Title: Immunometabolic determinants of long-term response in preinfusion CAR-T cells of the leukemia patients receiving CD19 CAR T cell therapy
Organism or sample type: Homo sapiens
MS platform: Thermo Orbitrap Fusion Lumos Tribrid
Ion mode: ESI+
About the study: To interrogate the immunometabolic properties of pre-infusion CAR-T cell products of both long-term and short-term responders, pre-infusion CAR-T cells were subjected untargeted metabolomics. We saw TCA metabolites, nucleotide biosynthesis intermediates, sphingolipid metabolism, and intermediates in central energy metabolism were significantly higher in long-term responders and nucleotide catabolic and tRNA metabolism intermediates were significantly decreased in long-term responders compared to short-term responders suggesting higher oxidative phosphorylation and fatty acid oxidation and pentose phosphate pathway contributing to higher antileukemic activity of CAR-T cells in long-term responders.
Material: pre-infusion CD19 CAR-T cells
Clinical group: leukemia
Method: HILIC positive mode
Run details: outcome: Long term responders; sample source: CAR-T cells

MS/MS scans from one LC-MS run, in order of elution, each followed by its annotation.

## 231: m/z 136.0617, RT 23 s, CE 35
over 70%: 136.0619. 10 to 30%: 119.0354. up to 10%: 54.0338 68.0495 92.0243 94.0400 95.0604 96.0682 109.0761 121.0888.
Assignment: Composition C5H6N5+; not identified further. Likely class: Imidazopyrimidines. Confidence 1.00.
Annotated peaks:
136.0619 C5H6N5+ (precursor)
119.0354 C5H3N4+
94.0400 C4H4N3+
92.0243 C4H2N3+
54.0338 C3H4N+

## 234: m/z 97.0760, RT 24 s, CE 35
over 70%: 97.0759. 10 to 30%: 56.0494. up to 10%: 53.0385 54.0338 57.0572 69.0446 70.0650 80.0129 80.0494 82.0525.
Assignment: Composition C5H9N2+; not identified further. Confidence 1.00.
Annotated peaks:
97.0759 C5H9N2+ (precursor)
80.0494 C5H6N+
70.0650 C4H8N+
69.0446 C3H5N2+
56.0494 C3H6N+
54.0338 C3H4N+

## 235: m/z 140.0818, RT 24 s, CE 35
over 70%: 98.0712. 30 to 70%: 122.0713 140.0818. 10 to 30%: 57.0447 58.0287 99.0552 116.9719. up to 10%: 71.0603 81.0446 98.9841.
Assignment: Composition C6H10N3O+; not identified further. Likely class: Organonitrogen compounds. Confidence 1.00.
Annotated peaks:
140.0818 C6H10N3O+ (precursor)
122.0713 C6H8N3+
99.0552 C4H7N2O+
98.0712 C4H8N3+
81.0446 C4H5N2+
71.0603 C3H7N2+
58.0287 C2H4NO+
57.0447 C2H5N2+

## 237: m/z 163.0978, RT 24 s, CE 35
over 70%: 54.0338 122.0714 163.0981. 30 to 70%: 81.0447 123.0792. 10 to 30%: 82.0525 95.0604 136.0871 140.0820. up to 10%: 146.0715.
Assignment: Composition C8H11N4+; not identified further. Confidence 1.00.
Annotated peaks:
163.0981 C8H11N4+ (precursor)
146.0715 C8H8N3+
136.0871 C7H10N3+
123.0792 C6H9N3+•
122.0714 C6H8N3+
95.0604 C5H7N2+
81.0447 C4H5N2+
54.0338 C3H4N+

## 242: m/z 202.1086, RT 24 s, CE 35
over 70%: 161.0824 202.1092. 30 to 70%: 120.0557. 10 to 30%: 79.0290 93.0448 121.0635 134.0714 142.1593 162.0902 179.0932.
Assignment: Composition C10H12N5+; not identified further. Confidence 0.99.
Annotated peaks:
202.1092 C10H12N5+ (precursor)
162.0902 C8H10N4+•
161.0824 C8H9N4+
134.0714 C7H8N3+
121.0635 C6H7N3+•
120.0557 C6H6N3+
93.0448 C5H5N2+
79.0290 C4H3N2+

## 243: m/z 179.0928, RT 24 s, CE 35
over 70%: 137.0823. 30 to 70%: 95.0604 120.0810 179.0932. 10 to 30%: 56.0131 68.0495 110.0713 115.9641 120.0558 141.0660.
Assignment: Composition C8H11N4O+; not identified further. Confidence 0.97.
Annotated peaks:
179.0932 C8H11N4O+ (precursor)
137.0823 C6H9N4+
120.0558 C6H6N3+
110.0713 C5H8N3+
95.0604 C5H7N2+
68.0495 C4H6N+
56.0131 C2H2NO+

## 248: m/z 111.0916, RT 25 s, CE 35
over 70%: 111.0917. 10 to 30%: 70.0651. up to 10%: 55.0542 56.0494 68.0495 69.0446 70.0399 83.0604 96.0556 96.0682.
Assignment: Composition C6H11N2+; not identified further. Confidence 1.00.
Annotated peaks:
111.0917 C6H11N2+ (precursor)
83.0604 C4H7N2+
70.0651 C4H8N+
69.0446 C3H5N2+
68.0495 C4H6N+
56.0494 C3H6N+
55.0542 C4H7+

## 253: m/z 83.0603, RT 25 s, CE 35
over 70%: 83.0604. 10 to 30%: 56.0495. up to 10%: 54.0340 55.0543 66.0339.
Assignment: Composition C4H7N2+; not identified further. Confidence 1.00.
Annotated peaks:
83.0604 C4H7N2+ (precursor)
56.0495 C3H6N+

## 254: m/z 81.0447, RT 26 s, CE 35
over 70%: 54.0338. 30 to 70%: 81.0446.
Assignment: C4H5N2+; most likely C4H4N2 as [M+H]+. No structure assigned. Confidence 0.91.
Annotated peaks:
81.0446 C4H5N2+ (precursor)
54.0338 C3H4N+
Possible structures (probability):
15% Pyrimidine, c1cncnc1 as [M+H]+
7% 1H-imidazol-5-ylmethanol, OCc1cnc[nH]1 as [M+H-H2O]+
3% Pyrazine, c1cnccn1 as [M+H]+
75% none of these

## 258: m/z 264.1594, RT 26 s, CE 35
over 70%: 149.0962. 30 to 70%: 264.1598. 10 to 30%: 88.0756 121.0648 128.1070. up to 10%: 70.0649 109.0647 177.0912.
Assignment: Composition C15H22NO3+; not identified further. Likely class: Organooxygen compounds. Confidence 1.00.
Annotated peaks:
264.1598 C15H22NO3+ (precursor)
177.0912 C11H13O2+
149.0962 C10H13O+
128.1070 C7H14NO+
121.0648 C8H9O+
109.0647 C7H9O+
88.0756 C4H10NO+

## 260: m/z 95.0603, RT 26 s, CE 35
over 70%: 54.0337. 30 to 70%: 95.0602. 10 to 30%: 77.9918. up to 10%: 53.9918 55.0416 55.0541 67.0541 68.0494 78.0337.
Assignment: Composition C5H7N2+; not identified further. Confidence 1.00.
Annotated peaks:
95.0602 C5H7N2+ (precursor)
68.0494 C4H6N+
55.0541 C4H7+
54.0337 C3H4N+

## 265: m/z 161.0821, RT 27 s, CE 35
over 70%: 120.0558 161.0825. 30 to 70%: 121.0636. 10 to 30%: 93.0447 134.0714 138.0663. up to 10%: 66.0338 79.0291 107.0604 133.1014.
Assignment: Composition C8H9N4+; not identified further. Confidence 1.00.
Annotated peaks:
161.0825 C8H9N4+ (precursor)
134.0714 C7H8N3+
121.0636 C6H7N3+•
120.0558 C6H6N3+
107.0604 C6H7N2+
93.0447 C5H5N2+
79.0291 C4H3N2+
66.0338 C4H4N+

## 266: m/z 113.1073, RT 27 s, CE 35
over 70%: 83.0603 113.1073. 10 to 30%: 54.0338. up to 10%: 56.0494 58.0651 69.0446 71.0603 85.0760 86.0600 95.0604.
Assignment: C6H13N2+; most likely C6H12N2 as [M+H]+. No structure assigned. Confidence 0.95.
Annotated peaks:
113.1073 C6H13N2+ (precursor)
85.0760 C4H9N2+
83.0603 C4H7N2+
56.0494 C3H6N+
54.0338 C3H4N+

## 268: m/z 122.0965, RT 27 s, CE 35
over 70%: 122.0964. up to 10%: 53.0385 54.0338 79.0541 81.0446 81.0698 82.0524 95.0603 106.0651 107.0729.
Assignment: C8H12N+; most likely C8H11N as [M+H]+. No structure assigned. Likely class: Pyridines and derivatives. Confidence 1.00.
Annotated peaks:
122.0964 C8H12N+ (precursor)
107.0729 C7H9N+•
106.0651 C7H8N+
81.0698 C6H9+
79.0541 C6H7+
54.0338 C3H4N+
53.0385 C4H5+
Possible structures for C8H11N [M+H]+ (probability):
46% 2,4,6-Trimethylpyridine, Cc1cc(C)nc(C)c1
6% 2,3,6-trimethylpyridine, Cc1ccc(C)c(C)n1
48% none of these

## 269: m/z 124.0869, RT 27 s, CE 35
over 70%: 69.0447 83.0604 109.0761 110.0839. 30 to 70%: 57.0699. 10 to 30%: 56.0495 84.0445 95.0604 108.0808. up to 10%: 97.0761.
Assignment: Composition C6H10N3+; not identified further. Confidence 0.99.
Annotated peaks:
97.0761 C5H9N2+
95.0604 C5H7N2+
83.0604 C4H7N2+
69.0447 C3H5N2+
57.0699 C4H9+
56.0495 C3H6N+

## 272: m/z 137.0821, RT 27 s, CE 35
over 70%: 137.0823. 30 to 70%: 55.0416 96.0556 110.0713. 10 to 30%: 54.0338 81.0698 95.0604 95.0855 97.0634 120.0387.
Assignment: Composition C6H9N4+; not identified further. Confidence 1.00.
Annotated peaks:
137.0823 C6H9N4+ (precursor)
110.0713 C5H8N3+
96.0556 C4H6N3+
95.0604 C5H7N2+
54.0338 C3H4N+

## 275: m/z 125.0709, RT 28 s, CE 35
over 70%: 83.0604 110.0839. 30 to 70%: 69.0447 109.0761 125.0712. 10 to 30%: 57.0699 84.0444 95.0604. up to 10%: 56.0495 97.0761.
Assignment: C6H9N2O+; most likely C6H8N2O as [M+H]+. No structure assigned. Confidence 0.91.
Annotated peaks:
125.0712 C6H9N2O+ (precursor)
97.0761 C5H9N2+
95.0604 C5H7N2+
84.0444 C4H6NO+
83.0604 C4H7N2+
69.0447 C3H5N2+
57.0699 C4H9+
56.0495 C3H6N+

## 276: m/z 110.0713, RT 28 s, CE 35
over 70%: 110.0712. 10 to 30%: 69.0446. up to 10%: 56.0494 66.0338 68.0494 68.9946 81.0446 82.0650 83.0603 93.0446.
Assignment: Composition C5H8N3+; not identified further. Confidence 1.00.
Annotated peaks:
110.0712 C5H8N3+ (precursor)
93.0446 C5H5N2+
83.0603 C4H7N2+
81.0446 C4H5N2+
69.0446 C3H5N2+
68.0494 C4H6N+
66.0338 C4H4N+
56.0494 C3H6N+

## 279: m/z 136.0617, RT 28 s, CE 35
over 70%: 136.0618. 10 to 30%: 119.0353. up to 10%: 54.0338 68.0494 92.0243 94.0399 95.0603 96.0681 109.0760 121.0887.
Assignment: Composition C5H6N5+; not identified further. Likely class: Imidazopyrimidines. Confidence 1.00.
Annotated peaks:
136.0618 C5H6N5+ (precursor)
119.0353 C5H3N4+
94.0399 C4H4N3+
92.0243 C4H2N3+
54.0338 C3H4N+

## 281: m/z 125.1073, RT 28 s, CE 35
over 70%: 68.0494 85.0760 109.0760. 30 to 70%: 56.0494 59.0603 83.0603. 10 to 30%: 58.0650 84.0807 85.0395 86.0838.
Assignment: Composition C7H13N2+; not identified further. Confidence 0.99.
Annotated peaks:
109.0760 C6H9N2+
85.0760 C4H9N2+
84.0807 C5H10N+
83.0603 C4H7N2+
68.0494 C4H6N+
59.0603 C2H7N2+
58.0650 C3H8N+
56.0494 C3H6N+

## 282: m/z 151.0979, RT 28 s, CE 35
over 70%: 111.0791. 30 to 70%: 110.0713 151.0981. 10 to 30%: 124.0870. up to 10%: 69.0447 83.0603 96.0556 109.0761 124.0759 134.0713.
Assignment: Composition C7H11N4+; not identified further. Confidence 0.99.
Annotated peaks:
151.0981 C7H11N4+ (precursor)
134.0713 C7H8N3+
124.0870 C6H10N3+
110.0713 C5H8N3+
109.0761 C6H9N2+
96.0556 C4H6N3+
83.0603 C4H7N2+
69.0447 C3H5N2+

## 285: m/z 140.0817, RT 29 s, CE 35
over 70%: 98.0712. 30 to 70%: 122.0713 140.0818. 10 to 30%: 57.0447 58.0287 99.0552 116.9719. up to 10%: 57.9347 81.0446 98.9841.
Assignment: Composition C6H10N3O+; not identified further. Likely class: Organonitrogen compounds. Confidence 1.00.
Annotated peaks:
140.0818 C6H10N3O+ (precursor)
122.0713 C6H8N3+
99.0552 C4H7N2O+
98.0712 C4H8N3+
81.0446 C4H5N2+
58.0287 C2H4NO+
57.0447 C2H5N2+

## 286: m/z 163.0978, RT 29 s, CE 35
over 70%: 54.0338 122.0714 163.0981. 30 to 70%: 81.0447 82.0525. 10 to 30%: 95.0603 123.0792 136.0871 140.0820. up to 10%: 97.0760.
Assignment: Composition C8H11N4+; not identified further. Confidence 1.00.
Annotated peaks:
163.0981 C8H11N4+ (precursor)
136.0871 C7H10N3+
123.0792 C6H9N3+•
122.0714 C6H8N3+
97.0760 C5H9N2+
95.0603 C5H7N2+
81.0447 C4H5N2+
54.0338 C3H4N+

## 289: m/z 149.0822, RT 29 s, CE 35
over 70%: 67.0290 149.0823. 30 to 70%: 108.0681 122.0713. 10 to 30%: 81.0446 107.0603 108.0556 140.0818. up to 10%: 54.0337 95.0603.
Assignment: Composition C7H9N4+; not identified further. Confidence 1.00.
Annotated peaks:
149.0823 C7H9N4+ (precursor)
122.0713 C6H8N3+
108.0681 C6H8N2+•
108.0556 C5H6N3+
107.0603 C6H7N2+
95.0603 C5H7N2+
81.0446 C4H5N2+
67.0290 C3H3N2+
54.0337 C3H4N+

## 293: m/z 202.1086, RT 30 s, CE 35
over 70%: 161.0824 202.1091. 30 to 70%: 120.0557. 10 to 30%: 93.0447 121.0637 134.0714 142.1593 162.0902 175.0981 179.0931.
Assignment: Composition C10H12N5+; not identified further. Confidence 0.99.
Annotated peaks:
202.1091 C10H12N5+ (precursor)
175.0981 C9H11N4+
162.0902 C8H10N4+•
161.0824 C8H9N4+
134.0714 C7H8N3+
121.0637 C6H7N3+•
120.0557 C6H6N3+
93.0447 C5H5N2+

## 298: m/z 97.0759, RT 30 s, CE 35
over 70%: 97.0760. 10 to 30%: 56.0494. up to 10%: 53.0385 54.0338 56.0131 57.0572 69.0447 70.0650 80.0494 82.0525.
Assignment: Composition C5H9N2+; not identified further. Confidence 1.00.
Annotated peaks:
97.0760 C5H9N2+ (precursor)
80.0494 C5H6N+
70.0650 C4H8N+
69.0447 C3H5N2+
56.0494 C3H6N+
54.0338 C3H4N+
53.0385 C4H5+

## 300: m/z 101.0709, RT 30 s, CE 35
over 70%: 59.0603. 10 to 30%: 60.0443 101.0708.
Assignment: C4H9N2O+; most likely C4H8N2O as [M+H]+. No structure assigned. Likely class: Carboxylic acids and derivatives. Confidence 0.82.
Annotated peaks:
101.0708 C4H9N2O+ (precursor)
60.0443 C2H6NO+
59.0603 C2H7N2+
Possible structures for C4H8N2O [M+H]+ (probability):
10% N-(1-aminoethylidene)acetamide, CC(=O)N=C(C)N
5% N-(methyliminomethyl)acetamide, CN=CNC(C)=O
85% none of these

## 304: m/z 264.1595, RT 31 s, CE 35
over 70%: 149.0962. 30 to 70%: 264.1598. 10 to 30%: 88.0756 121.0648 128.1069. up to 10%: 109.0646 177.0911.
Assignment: Composition C15H22NO3+; not identified further. Likely class: Organooxygen compounds. Confidence 1.00.
Annotated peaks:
264.1598 C15H22NO3+ (precursor)
177.0911 C11H13O2+
149.0962 C10H13O+
128.1069 C7H14NO+
121.0648 C8H9O+
109.0646 C7H9O+
88.0756 C4H10NO+

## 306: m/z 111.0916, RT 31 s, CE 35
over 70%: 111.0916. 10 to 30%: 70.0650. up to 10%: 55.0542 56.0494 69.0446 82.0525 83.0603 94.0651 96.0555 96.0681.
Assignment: Composition C6H11N2+; not identified further. Confidence 1.00.
Annotated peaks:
111.0916 C6H11N2+ (precursor)
94.0651 C6H8N+
83.0603 C4H7N2+
70.0650 C4H8N+
69.0446 C3H5N2+
56.0494 C3H6N+
55.0542 C4H7+

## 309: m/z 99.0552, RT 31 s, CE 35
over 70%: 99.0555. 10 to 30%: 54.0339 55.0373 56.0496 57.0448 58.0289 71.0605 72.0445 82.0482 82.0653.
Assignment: Composition C4H7N2O+; not identified further. Confidence 1.00.
Annotated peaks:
99.0555 C4H7N2O+ (precursor)
72.0445 C3H6NO+
71.0605 C3H7N2+
58.0289 C2H4NO+
57.0448 C2H5N2+
56.0496 C3H6N+
54.0339 C3H4N+

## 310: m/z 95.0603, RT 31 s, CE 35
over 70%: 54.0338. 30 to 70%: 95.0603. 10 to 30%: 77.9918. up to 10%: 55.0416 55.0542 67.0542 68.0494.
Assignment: Composition C5H7N2+; not identified further. Confidence 1.00.
Annotated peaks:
95.0603 C5H7N2+ (precursor)
68.0494 C4H6N+
54.0338 C3H4N+

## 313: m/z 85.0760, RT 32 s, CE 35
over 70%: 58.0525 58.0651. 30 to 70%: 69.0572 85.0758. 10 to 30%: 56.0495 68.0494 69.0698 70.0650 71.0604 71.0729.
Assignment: Composition C4H9N2+; not identified further. Confidence 1.00.
Annotated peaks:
85.0758 C4H9N2+ (precursor)
71.0604 C3H7N2+
68.0494 C4H6N+
58.0651 C3H8N+
56.0495 C3H6N+

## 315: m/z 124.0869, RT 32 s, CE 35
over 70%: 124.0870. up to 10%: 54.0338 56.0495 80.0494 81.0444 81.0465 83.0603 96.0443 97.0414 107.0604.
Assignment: Composition C6H10N3+; not identified further. Confidence 1.00.
Annotated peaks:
124.0870 C6H10N3+ (precursor)
107.0604 C6H7N2+
83.0603 C4H7N2+
81.0444 C4H5N2+
80.0494 C5H6N+
56.0495 C3H6N+
54.0338 C3H4N+

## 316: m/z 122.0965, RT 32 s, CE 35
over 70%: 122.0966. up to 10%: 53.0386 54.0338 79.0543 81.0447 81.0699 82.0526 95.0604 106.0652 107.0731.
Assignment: C8H12N+; most likely C8H11N as [M+H]+. No structure assigned. Likely class: Pyridines and derivatives. Confidence 1.00.
Annotated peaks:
122.0966 C8H12N+ (precursor)
107.0731 C7H9N+•
106.0652 C7H8N+
81.0699 C6H9+
79.0543 C6H7+
54.0338 C3H4N+
53.0386 C4H5+
Possible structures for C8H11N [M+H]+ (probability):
46% 2,4,6-Trimethylpyridine, Cc1cc(C)nc(C)c1
6% 2,3,6-trimethylpyridine, Cc1ccc(C)c(C)n1
48% none of these

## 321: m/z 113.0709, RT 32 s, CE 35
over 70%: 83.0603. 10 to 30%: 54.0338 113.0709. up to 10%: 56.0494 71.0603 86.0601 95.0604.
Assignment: C5H9N2O+; most likely C5H8N2O as [M+H]+. No structure assigned. Confidence 0.85.
Annotated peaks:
113.0709 C5H9N2O+ (precursor)
95.0604 C5H7N2+
86.0601 C4H8NO+
83.0603 C4H7N2+
54.0338 C3H4N+

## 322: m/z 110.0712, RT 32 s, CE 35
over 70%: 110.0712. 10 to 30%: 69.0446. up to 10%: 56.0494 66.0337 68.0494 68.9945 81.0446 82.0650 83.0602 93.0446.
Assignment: Composition C5H8N3+; not identified further. Confidence 1.00.
Annotated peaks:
110.0712 C5H8N3+ (precursor)
93.0446 C5H5N2+
83.0602 C4H7N2+
81.0446 C4H5N2+
69.0446 C3H5N2+
68.0494 C4H6N+
66.0337 C4H4N+
56.0494 C3H6N+

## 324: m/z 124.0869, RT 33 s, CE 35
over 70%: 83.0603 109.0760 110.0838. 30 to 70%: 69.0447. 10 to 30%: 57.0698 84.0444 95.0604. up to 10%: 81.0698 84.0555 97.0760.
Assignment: Composition C6H10N3+; not identified further. Confidence 0.99.
Annotated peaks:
97.0760 C5H9N2+
95.0604 C5H7N2+
84.0555 C3H6N3+
83.0603 C4H7N2+
69.0447 C3H5N2+
57.0698 C4H9+

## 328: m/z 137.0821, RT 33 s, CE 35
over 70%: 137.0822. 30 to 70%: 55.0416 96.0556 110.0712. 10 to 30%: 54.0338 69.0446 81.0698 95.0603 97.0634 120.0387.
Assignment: Composition C6H9N4+; not identified further. Confidence 1.00.
Annotated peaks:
137.0822 C6H9N4+ (precursor)
110.0712 C5H8N3+
96.0556 C4H6N3+
95.0603 C5H7N2+
69.0446 C3H5N2+
54.0338 C3H4N+
